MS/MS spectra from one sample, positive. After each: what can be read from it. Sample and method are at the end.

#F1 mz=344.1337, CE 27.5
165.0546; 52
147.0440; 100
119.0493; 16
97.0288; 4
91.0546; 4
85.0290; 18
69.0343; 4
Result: Ion C15H22NO8+, likely [M+NH4]+ of C15H18O8; structure open. Estimated probability 0.99.
Structure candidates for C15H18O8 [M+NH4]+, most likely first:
O=C(O)C=Cc1ccc(OC2OC(CO)C(O)C(O)C2O)cc1 30%
Coumaroyl Hexoside, O=C(C=Cc1ccc(O)cc1)OC1OC(CO)C(O)C(O)C1O 8%
O=C(O)C=Cc1ccccc1OC1OC(CO)C(O)C(O)C1O 5%
something else 57%
Annotated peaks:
165.0546: C9H9O3+ (loss of C6H13NO5)
147.0440: C9H7O2+ (loss of C6H15NO6)
119.0493: C8H7O+
97.0288: C5H5O2+
91.0546: C7H7+
85.0290: C4H5O2+
69.0343: C4H5O+

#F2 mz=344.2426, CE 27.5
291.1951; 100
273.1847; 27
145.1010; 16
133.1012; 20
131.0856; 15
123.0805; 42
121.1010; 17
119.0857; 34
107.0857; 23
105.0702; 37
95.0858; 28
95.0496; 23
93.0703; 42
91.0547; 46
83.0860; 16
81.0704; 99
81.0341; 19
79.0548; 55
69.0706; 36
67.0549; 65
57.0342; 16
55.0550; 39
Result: Ion C18H34NO5+, likely [M+NH4]+ of C18H30O5; structure open. Estimated probability 0.95.
Annotated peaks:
291.1951: C18H27O3+ (loss of 2 H2O + NH3)
273.1847: C18H25O2+ (loss of H9NO3)
145.1010: C11H13+ (loss of C7H21NO5)
133.1012: C10H13+
131.0856: C10H11+
123.0805: C8H11O+
121.1010: C9H13+
119.0857: C9H11+
107.0857: C8H11+
105.0702: C8H9+
95.0858: C7H11+
95.0496: C6H7O+
93.0703: C7H9+
91.0547: C7H7+
83.0860: C6H11+
81.0704: C6H9+
81.0341: C5H5O+
79.0548: C6H7+
69.0706: C5H9+
67.0549: C5H7+
57.0342: C3H5O+
55.0550: C4H7+

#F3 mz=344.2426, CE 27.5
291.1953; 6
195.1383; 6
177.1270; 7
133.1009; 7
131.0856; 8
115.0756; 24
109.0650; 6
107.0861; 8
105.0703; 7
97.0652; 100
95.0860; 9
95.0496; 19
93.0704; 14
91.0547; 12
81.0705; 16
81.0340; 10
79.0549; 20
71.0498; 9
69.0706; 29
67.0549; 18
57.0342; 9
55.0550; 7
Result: Ion C18H34NO5+, likely [M+NH4]+ of C18H30O5; structure open. Estimated probability 0.98.
Annotated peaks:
291.1953: C18H27O3+ (loss of 2 H2O + NH3)
195.1383: C12H19O2+ (loss of C6H15NO3)
177.1270: C12H17O+ (loss of C6H17NO4)
133.1009: C10H13+
131.0856: C10H11+
115.0756: C6H11O2+
109.0650: C7H9O+
107.0861: C8H11+
105.0703: C8H9+
97.0652: C6H9O+
95.0860: C7H11+
95.0496: C6H7O+
93.0704: C7H9+
91.0547: C7H7+
81.0705: C6H9+
81.0340: C5H5O+
79.0549: C6H7+
71.0498: C4H7O+
69.0706: C5H9+
67.0549: C5H7+
57.0342: C3H5O+
55.0550: C4H7+

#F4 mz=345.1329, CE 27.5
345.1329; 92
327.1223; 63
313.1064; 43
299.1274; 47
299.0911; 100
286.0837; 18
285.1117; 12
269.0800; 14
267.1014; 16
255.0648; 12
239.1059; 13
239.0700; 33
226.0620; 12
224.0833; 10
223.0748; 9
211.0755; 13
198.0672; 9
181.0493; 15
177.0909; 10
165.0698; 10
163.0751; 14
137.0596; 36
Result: Ion C19H21O6+, likely [M+H]+ of C19H20O6; structure open. Likely class: 2-arylbenzofuran flavonoids. Estimated probability 1.00.
Structure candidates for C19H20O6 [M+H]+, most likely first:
COc1cc(-c2oc3c(O)cc(CCCO)c(C)c3c2O)ccc1O 8%
COc1cc(-c2cc3cc(CCCO)cc(OC)c3o2)cc(O)c1O (in silico) 5%
something else 87%
Annotated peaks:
345.1329: C19H21O6+ precursor
327.1223: C19H19O5+ (loss of H2O)
313.1064: C18H17O5+ (loss of CH4O)
299.1274: C18H19O4+ (loss of CH2O2)
299.0911: C17H15O5+ (loss of C2H6O)
286.0837: C16H14O5+•
285.1117: C17H17O4+ (loss of C2H4O2)
269.0800: C16H13O4+ (loss of C3H8O2)
267.1014: C17H15O3+ (loss of C2H6O3)
255.0648: C15H11O4+ (loss of C4H10O2)
239.1059: C16H15O2+ (loss of C3H6O4)
239.0700: C15H11O3+ (loss of C4H10O3)
226.0620: C14H10O3+•
224.0833: C15H12O2+•
223.0748: C15H11O2+ (loss of C4H10O4)
211.0755: C14H11O2+ (loss of C5H10O4)
181.0493: C9H9O4+ (loss of C10H12O2)
177.0909: C11H13O2+ (loss of C8H8O4)
165.0698: C13H9+ (loss of C6H12O6)
163.0751: C10H11O2+ (loss of C9H10O4)
137.0596: C8H9O2+

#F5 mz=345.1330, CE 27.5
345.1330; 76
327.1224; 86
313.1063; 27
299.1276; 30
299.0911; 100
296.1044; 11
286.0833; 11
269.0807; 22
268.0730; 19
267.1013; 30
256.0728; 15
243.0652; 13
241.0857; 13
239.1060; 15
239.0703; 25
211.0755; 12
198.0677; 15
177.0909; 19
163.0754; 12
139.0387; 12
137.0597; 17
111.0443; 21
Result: Ion C19H21O6+, likely [M+H]+ of C19H20O6; structure open. Estimated probability 0.96.
Structure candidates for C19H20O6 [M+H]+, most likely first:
COc1cc(-c2oc3c(O)cc(CCCO)c(C)c3c2O)ccc1O 8%
COc1cc(-c2cc3cc(CCCO)cc(OC)c3o2)cc(O)c1O (in silico) 5%
something else 87%
Annotated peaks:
345.1330: C19H21O6+ precursor
327.1224: C19H19O5+ (loss of H2O)
313.1063: C18H17O5+ (loss of CH4O)
299.1276: C18H19O4+ (loss of CH2O2)
299.0911: C17H15O5+ (loss of C2H6O)
296.1044: C18H16O4+•
286.0833: C16H14O5+•
269.0807: C16H13O4+ (loss of C3H8O2)
268.0730: C16H12O4+•
267.1013: C17H15O3+ (loss of C2H6O3)
256.0728: C15H12O4+•
243.0652: C14H11O4+ (loss of C5H10O2)
241.0857: C15H13O3+ (loss of C4H8O3)
239.1060: C16H15O2+ (loss of C3H6O4)
239.0703: C15H11O3+ (loss of C4H10O3)
211.0755: C14H11O2+ (loss of C5H10O4)
198.0677: C13H10O2+•
177.0909: C11H13O2+ (loss of C8H8O4)
163.0754: C10H11O2+ (loss of C9H10O4)
139.0387: C7H7O3+
137.0597: C8H9O2+
111.0443: C6H7O2+

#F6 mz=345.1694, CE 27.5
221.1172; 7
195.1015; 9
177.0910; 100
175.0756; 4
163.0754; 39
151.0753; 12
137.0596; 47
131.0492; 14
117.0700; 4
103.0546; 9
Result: Ion formula C20H25O5+; adduct and structure open. Estimated probability 1.00.
Annotated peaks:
221.1172: C13H17O3+ (loss of C7H8O2)
195.1015: C11H15O3+ (loss of C9H10O2)
177.0910: C11H13O2+ (loss of C9H12O3)
175.0756: C11H11O2+ (loss of C9H14O3)
163.0754: C10H11O2+ (loss of C10H14O3)
151.0753: C9H11O2+ (loss of C11H14O3)
137.0596: C8H9O2+
131.0492: C9H7O+
117.0700: C9H9+
103.0546: C8H7+

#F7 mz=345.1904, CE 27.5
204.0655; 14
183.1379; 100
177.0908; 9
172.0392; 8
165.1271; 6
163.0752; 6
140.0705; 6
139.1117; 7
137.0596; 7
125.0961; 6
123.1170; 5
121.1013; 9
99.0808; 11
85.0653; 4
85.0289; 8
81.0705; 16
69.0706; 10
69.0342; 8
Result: Ion C17H29O7+, likely [M+H]+ of C17H28O7; structure open. Estimated probability 0.91.
Annotated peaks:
183.1379: C11H19O2+ (loss of C6H10O5)
177.0908: C11H13O2+ (loss of C6H16O5)
165.1271: C11H17O+ (loss of C6H12O6)
163.0752: C10H11O2+ (loss of C7H18O5)
139.1117: C9H15O+
137.0596: C8H9O2+
125.0961: C8H13O+
123.1170: C9H15+
121.1013: C9H13+
99.0808: C6H11O+
85.0653: C5H9O+
85.0289: C4H5O2+
81.0705: C6H9+
69.0706: C5H9+
69.0342: C4H5O+

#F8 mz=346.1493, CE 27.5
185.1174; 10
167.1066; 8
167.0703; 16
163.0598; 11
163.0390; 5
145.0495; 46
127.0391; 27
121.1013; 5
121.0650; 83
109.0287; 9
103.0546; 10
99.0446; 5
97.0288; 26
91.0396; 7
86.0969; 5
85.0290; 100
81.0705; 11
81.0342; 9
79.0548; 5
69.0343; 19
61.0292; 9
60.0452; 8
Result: Ion formula C15H24NO8+; adduct and structure open. Estimated probability 1.00.
Annotated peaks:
185.1174: C10H17O3+ (loss of C5H7NO5)
167.1066: C10H15O2+ (loss of C5H9NO6)
167.0703: C9H11O3+ (loss of C6H13NO5)
163.0598: C6H11O5+ (loss of C9H13NO3)
163.0390: C9H7O3+ (loss of C6H17NO5)
145.0495: C6H9O4+
127.0391: C6H7O3+
121.1013: C9H13+
121.0650: C8H9O+
109.0287: C6H5O2+
103.0546: C8H7+
99.0446: C5H7O2+
97.0288: C5H5O2+
91.0396: C3H7O3+
85.0290: C4H5O2+
81.0705: C6H9+
81.0342: C5H5O+
79.0548: C6H7+
69.0343: C4H5O+
61.0292: C2H5O2+

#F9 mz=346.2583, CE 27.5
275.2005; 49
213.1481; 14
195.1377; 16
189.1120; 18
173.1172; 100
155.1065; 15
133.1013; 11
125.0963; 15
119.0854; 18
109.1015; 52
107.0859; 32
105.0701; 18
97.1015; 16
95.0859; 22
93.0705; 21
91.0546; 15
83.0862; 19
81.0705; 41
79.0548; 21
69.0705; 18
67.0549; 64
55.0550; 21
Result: Ion C18H36NO5+, likely [M+NH4]+ of C18H32O5; structure open. Likely class: Fatty Acyls. Estimated probability 0.97.
Annotated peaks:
275.2005: C18H27O2+ (loss of H9NO3)
213.1481: C12H21O3+ (loss of C6H15NO2)
189.1120: C9H17O4+ (loss of C9H19NO)
173.1172: C9H17O3+ (loss of C9H19NO2)
155.1065: C9H15O2+ (loss of C9H21NO3)
133.1013: C10H13+
125.0963: C8H13O+
119.0854: C9H11+
109.1015: C8H13+
107.0859: C8H11+
105.0701: C8H9+
97.1015: C7H13+
95.0859: C7H11+
93.0705: C7H9+
91.0546: C7H7+
83.0862: C6H11+
81.0705: C6H9+
79.0548: C6H7+
69.0705: C5H9+
67.0549: C5H7+
55.0550: C4H7+

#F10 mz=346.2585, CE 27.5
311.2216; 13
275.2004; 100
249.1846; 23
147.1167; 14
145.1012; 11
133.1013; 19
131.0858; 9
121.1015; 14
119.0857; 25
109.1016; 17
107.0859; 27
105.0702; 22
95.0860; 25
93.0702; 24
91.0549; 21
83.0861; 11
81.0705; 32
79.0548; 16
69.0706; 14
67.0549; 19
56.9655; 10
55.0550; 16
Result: Ion C18H36NO5+, likely [M+NH4]+ of C18H32O5; structure open. Estimated probability 0.93.
Annotated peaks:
311.2216: C18H31O4+ (loss of H2O + NH3)
275.2004: C18H27O2+ (loss of H9NO3)
249.1846: C16H25O2+ (loss of C2H11NO3)
147.1167: C11H15+ (loss of C7H21NO5)
145.1012: C11H13+
133.1013: C10H13+
131.0858: C10H11+
121.1015: C9H13+
119.0857: C9H11+
109.1016: C8H13+
107.0859: C8H11+
105.0702: C8H9+
95.0860: C7H11+
93.0702: C7H9+
91.0549: C7H7+
83.0861: C6H11+
81.0705: C6H9+
79.0548: C6H7+
69.0706: C5H9+
67.0549: C5H7+
55.0550: C4H7+

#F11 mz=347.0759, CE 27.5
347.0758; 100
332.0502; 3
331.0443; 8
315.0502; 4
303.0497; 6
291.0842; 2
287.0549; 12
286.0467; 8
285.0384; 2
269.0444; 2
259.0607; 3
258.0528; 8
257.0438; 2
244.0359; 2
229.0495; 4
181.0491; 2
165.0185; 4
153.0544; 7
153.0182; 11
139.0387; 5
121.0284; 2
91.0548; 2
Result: [M+H]+ of C17H14O8: Syringetin, COc1cc(-c2oc3cc(O)cc(O)c3c(=O)c2O)cc(OC)c1O, or an isomer much like it. Likely class: Flavonoids. Estimated probability 0.97.
Structure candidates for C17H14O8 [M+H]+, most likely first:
Syringetin, COc1cc(-c2oc3cc(O)cc(O)c3c(=O)c2O)cc(OC)c1O 28%
something else 72%
Annotated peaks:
347.0758: C17H15O8+ precursor
331.0443: C16H11O8+ (loss of CH4)
315.0502: C16H11O7+ (loss of CH4O)
303.0497: C15H11O7+ (loss of C2H4O)
287.0549: C15H11O6+ (loss of C2H4O2)
286.0467: C15H10O6+•
269.0444: C15H9O5+ (loss of C2H6O3)
259.0607: C14H11O5+ (loss of C3H4O3)
258.0528: C14H10O5+•
257.0438: C14H9O5+ (loss of C3H6O3)
244.0359: C13H8O5+•
229.0495: C13H9O4+ (loss of C4H6O4)
181.0491: C9H9O4+ (loss of C8H6O4)
165.0185: C8H5O4+ (loss of C9H10O4)
153.0544: C8H9O3+ (loss of C9H6O5)
153.0182: C7H5O4+ (loss of C10H10O4)
139.0387: C7H7O3+
121.0284: C7H5O2+
91.0548: C7H7+

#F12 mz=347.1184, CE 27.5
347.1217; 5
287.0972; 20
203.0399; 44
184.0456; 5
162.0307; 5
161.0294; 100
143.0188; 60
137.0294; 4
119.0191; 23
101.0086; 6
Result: Not annotated.

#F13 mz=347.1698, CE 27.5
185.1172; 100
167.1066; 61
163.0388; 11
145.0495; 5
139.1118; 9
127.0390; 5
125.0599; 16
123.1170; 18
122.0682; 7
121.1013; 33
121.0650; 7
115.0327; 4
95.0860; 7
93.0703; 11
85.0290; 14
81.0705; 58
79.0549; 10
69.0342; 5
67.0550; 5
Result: Ion C16H27O8+, likely [M+H]+ of C16H26O8; structure open. Estimated probability 0.96.
Annotated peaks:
185.1172: C10H17O3+ (loss of C6H10O5)
167.1066: C10H15O2+ (loss of C6H12O6)
163.0388: C9H7O3+ (loss of C7H20O5)
145.0495: C6H9O4+
139.1118: C9H15O+
127.0390: C6H7O3+
125.0599: C7H9O2+
123.1170: C9H15+
121.1013: C9H13+
121.0650: C8H9O+
95.0860: C7H11+
93.0703: C7H9+
85.0290: C4H5O2+
81.0705: C6H9+
79.0549: C6H7+
69.0342: C4H5O+
67.0550: C5H7+

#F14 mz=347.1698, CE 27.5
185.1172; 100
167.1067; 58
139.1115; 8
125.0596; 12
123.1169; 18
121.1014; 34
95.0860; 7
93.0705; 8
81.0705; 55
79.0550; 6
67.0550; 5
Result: Ion C16H27O8+, likely [M+H]+ of C16H26O8; structure open. Estimated probability 0.98.
Annotated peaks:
185.1172: C10H17O3+ (loss of C6H10O5)
167.1067: C10H15O2+ (loss of C6H12O6)
139.1115: C9H15O+
125.0596: C7H9O2+
123.1169: C9H15+
121.1014: C9H13+
95.0860: C7H11+
93.0705: C7H9+
81.0705: C6H9+
79.0550: C6H7+
67.0550: C5H7+

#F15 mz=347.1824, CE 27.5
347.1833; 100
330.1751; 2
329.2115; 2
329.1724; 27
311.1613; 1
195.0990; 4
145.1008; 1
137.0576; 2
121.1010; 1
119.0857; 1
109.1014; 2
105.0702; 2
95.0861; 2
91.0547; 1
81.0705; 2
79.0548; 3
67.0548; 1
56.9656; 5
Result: Ion C18H28NaO5+, likely [M+Na]+ of C18H28O5; structure open. Estimated probability 0.96.
Structure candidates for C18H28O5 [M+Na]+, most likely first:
CCC1C(=O)CC(O)C1C=CC(O)CC=CCCCCC(=O)O 10%
CCC(O)C=CC1C(O)CC(=O)C1CC=CCCCCC(=O)O 6%
O=C(O)CCCCCCCC(O)C=CC1C(=O)C=CC1CCO (in silico) 4%
something else 80%
Annotated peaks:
347.1833: C18H28NaO5+ precursor
329.1724: C18H26NaO4+ (loss of H2O)
195.0990: C9H16NaO3+ (loss of C9H12O2)
145.1008: C11H13+
137.0576: C6H10NaO2+
121.1010: C9H13+
119.0857: C9H11+
109.1014: C8H13+
105.0702: C8H9+
95.0861: C7H11+
91.0547: C7H7+
81.0705: C6H9+
79.0548: C6H7+
67.0548: C5H7+

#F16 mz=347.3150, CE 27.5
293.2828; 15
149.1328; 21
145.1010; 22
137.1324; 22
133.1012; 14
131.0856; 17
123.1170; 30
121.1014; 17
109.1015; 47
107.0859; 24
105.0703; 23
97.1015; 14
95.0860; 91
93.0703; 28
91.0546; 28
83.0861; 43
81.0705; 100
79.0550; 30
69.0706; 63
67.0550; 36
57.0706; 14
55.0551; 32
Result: Ion C20H43O4+, likely [M+H]+ of C20H42O4; structure open. Estimated probability 0.90.
Annotated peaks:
149.1328: C11H17+ (loss of C9H26O4)
137.1324: C10H17+
133.1012: C10H13+
123.1170: C9H15+
121.1014: C9H13+
109.1015: C8H13+
107.0859: C8H11+
105.0703: C8H9+
97.1015: C7H13+
95.0860: C7H11+
93.0703: C7H9+
91.0546: C7H7+
83.0861: C6H11+
81.0705: C6H9+
79.0550: C6H7+
69.0706: C5H9+
67.0550: C5H7+
57.0706: C4H9+
55.0551: C4H7+

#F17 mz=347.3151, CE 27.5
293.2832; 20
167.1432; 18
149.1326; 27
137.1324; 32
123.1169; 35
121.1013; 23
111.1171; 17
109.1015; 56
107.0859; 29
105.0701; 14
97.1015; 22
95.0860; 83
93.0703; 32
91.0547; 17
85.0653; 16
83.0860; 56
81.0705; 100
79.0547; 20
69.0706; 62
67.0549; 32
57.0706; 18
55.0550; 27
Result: Ion C20H43O4+, likely [M+H]+ of C20H42O4; structure open. Estimated probability 0.92.
Annotated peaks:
293.2832: C20H37O+ (loss of 3 H2O)
167.1432: C11H19O+ (loss of C9H24O3)
149.1326: C11H17+ (loss of C9H26O4)
137.1324: C10H17+
123.1169: C9H15+
121.1013: C9H13+
111.1171: C8H15+
109.1015: C8H13+
107.0859: C8H11+
105.0701: C8H9+
97.1015: C7H13+
95.0860: C7H11+
93.0703: C7H9+
91.0547: C7H7+
85.0653: C5H9O+
83.0860: C6H11+
81.0705: C6H9+
79.0547: C6H7+
69.0706: C5H9+
67.0549: C5H7+
57.0706: C4H9+
55.0550: C4H7+

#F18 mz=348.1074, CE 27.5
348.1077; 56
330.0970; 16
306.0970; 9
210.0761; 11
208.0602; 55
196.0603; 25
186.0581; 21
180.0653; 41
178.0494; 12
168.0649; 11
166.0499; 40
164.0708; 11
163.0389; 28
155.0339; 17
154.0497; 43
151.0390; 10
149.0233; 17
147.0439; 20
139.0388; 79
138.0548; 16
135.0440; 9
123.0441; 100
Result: Ion C17H18NO7+, likely [M+H]+ of C17H17NO7; structure open. Estimated probability 0.92.
Annotated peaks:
348.1077: C17H18NO7+ precursor
330.0970: C17H16NO6+ (loss of H2O)
306.0970: C15H16NO6+ (loss of C2H2O)
210.0761: C10H12NO4+ (loss of C7H6O3)
208.0602: C10H10NO4+ (loss of C7H8O3)
196.0603: C9H10NO4+ (loss of C8H8O3)
180.0653: C9H10NO3+ (loss of C8H8O4)
178.0494: C9H8NO3+ (loss of C8H10O4)
168.0649: C8H10NO3+ (loss of C9H8O4)
166.0499: C8H8NO3+ (loss of C9H10O4)
164.0708: C9H10NO2+ (loss of C8H8O5)
163.0389: C9H7O3+ (loss of C8H11NO4)
155.0339: C7H7O4+ (loss of C10H11NO3)
154.0497: C7H8NO3+ (loss of C10H10O4)
151.0390: C8H7O3+ (loss of C9H11NO4)
149.0233: C8H5O3+ (loss of C9H13NO4)
147.0439: C9H7O2+
139.0388: C7H7O3+
138.0548: C7H8NO2+
135.0440: C8H7O2+
123.0441: C7H7O2+

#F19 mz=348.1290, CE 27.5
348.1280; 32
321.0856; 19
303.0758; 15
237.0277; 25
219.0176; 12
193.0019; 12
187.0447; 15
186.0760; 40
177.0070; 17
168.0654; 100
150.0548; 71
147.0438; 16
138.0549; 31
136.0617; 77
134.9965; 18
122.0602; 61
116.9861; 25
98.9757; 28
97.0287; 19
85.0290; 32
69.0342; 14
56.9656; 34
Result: Ion C14H22NO9+, likely [M+H]+ of C14H21NO9; structure open. Estimated probability 0.92.
Annotated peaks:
348.1280: C14H22NO9+ precursor
187.0447: C4H11O8+ (loss of C10H11NO)
186.0760: C8H12NO4+ (loss of C6H10O5)
168.0654: C8H10NO3+ (loss of C6H12O6)
150.0548: C8H8NO2+ (loss of C6H14O7)
147.0438: C9H7O2+
138.0549: C7H8NO2+
122.0602: C7H8NO+
97.0287: C5H5O2+
85.0290: C4H5O2+
69.0342: C4H5O+

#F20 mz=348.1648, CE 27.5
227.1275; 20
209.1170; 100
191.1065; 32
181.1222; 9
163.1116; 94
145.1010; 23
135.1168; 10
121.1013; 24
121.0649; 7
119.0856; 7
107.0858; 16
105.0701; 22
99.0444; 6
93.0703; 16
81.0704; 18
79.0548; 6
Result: Ion C15H26NO8+, likely [M+NH4]+ of C15H22O8; structure open. Estimated probability 0.95.
Annotated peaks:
227.1275: C12H19O4+ (loss of C3H7NO4)
209.1170: C12H17O3+ (loss of C3H9NO5)
191.1065: C12H15O2+ (loss of C3H11NO6)
181.1222: C11H17O2+ (loss of C4H9NO6)
163.1116: C11H15O+ (loss of C4H11NO7)
145.1010: C11H13+
135.1168: C10H15+
121.1013: C9H13+
121.0649: C8H9O+
119.0856: C9H11+
107.0858: C8H11+
105.0701: C8H9+
99.0444: C5H7O2+
93.0703: C7H9+
81.0704: C6H9+
79.0548: C6H7+

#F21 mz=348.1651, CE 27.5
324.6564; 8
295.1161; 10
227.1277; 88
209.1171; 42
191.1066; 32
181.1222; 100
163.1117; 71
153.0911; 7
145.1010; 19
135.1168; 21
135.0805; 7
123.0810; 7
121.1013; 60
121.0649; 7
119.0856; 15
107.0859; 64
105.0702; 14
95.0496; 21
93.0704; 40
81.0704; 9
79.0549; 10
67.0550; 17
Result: Ion formula C15H26NO8+; adduct and structure open. Estimated probability 0.99.
Annotated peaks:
227.1277: C12H19O4+ (loss of C3H7NO4)
209.1171: C12H17O3+ (loss of C3H9NO5)
191.1066: C12H15O2+ (loss of C3H11NO6)
181.1222: C11H17O2+ (loss of C4H9NO6)
163.1117: C11H15O+ (loss of C4H11NO7)
153.0911: C9H13O2+ (loss of C6H13NO6)
145.1010: C11H13+
135.1168: C10H15+
135.0805: C9H11O+
123.0810: C8H11O+
121.1013: C9H13+
121.0649: C8H9O+
119.0856: C9H11+
107.0859: C8H11+
105.0702: C8H9+
95.0496: C6H7O+
93.0704: C7H9+
81.0704: C6H9+
79.0549: C6H7+
67.0550: C5H7+

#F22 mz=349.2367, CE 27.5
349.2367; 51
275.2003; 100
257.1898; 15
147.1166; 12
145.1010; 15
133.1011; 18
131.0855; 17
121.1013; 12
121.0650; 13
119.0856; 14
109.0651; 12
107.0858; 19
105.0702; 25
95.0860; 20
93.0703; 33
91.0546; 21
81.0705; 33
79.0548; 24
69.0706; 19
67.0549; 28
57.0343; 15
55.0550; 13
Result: Ion formula C21H33O4+; adduct and structure open. Estimated probability 1.00.
Structure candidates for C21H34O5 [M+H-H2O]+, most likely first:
CCC=CCC1C(=O)C=CC1CCCCCCCC(=O)OCC(O)CO 38%
something else 62%
Annotated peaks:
349.2367: C21H33O4+ precursor
275.2003: C18H27O2+ (loss of C3H6O2)
257.1898: C18H25O+ (loss of C3H8O3)
147.1166: C11H15+
145.1010: C11H13+
133.1011: C10H13+
131.0855: C10H11+
121.1013: C9H13+
121.0650: C8H9O+
119.0856: C9H11+
109.0651: C7H9O+
107.0858: C8H11+
105.0702: C8H9+
95.0860: C7H11+
93.0703: C7H9+
91.0546: C7H7+
81.0705: C6H9+
79.0548: C6H7+
69.0706: C5H9+
67.0549: C5H7+
57.0343: C3H5O+
55.0550: C4H7+

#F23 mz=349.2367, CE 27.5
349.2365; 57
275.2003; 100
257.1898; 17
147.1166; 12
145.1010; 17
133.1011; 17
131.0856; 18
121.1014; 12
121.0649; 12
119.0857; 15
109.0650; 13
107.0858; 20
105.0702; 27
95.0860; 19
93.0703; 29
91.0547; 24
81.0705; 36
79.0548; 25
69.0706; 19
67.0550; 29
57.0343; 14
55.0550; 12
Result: Ion formula C21H33O4+; adduct and structure open. Estimated probability 1.00.
Structure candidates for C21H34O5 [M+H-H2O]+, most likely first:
CCC=CCC1C(=O)C=CC1CCCCCCCC(=O)OCC(O)CO 38%
something else 62%
Annotated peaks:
349.2365: C21H33O4+ precursor
275.2003: C18H27O2+ (loss of C3H6O2)
257.1898: C18H25O+ (loss of C3H8O3)
147.1166: C11H15+
145.1010: C11H13+
133.1011: C10H13+
131.0856: C10H11+
121.1014: C9H13+
121.0649: C8H9O+
119.0857: C9H11+
109.0650: C7H9O+
107.0858: C8H11+
105.0702: C8H9+
95.0860: C7H11+
93.0703: C7H9+
91.0547: C7H7+
81.0705: C6H9+
79.0548: C6H7+
69.0706: C5H9+
67.0550: C5H7+
57.0343: C3H5O+
55.0550: C4H7+

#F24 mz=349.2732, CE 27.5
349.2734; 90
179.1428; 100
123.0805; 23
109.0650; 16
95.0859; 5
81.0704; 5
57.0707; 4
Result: Ion formula C22H37O3+; adduct and structure open. Likely class: Fatty Acyls. Estimated probability 1.00.
Annotated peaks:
349.2734: C22H37O3+ precursor
179.1428: C12H19O+ (loss of C10H18O2)
123.0805: C8H11O+
109.0650: C7H9O+
95.0859: C7H11+
81.0704: C6H9+
57.0707: C4H9+

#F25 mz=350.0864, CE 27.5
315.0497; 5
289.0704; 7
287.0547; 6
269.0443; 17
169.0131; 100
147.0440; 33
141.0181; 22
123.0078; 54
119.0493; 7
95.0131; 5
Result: Ion formula C16H16NO8+; adduct and structure open. Estimated probability 0.99.
Annotated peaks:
315.0497: C16H11O7+ (loss of H2O + NH3)
289.0704: C15H13O6+ (loss of CH3NO2)
287.0547: C15H11O6+ (loss of CH5NO2)
269.0443: C15H9O5+ (loss of CH7NO3)
169.0131: C7H5O5+ (loss of C9H11NO3)
147.0440: C9H7O2+
141.0181: C6H5O4+
119.0493: C8H7O+
95.0131: C5H3O2+
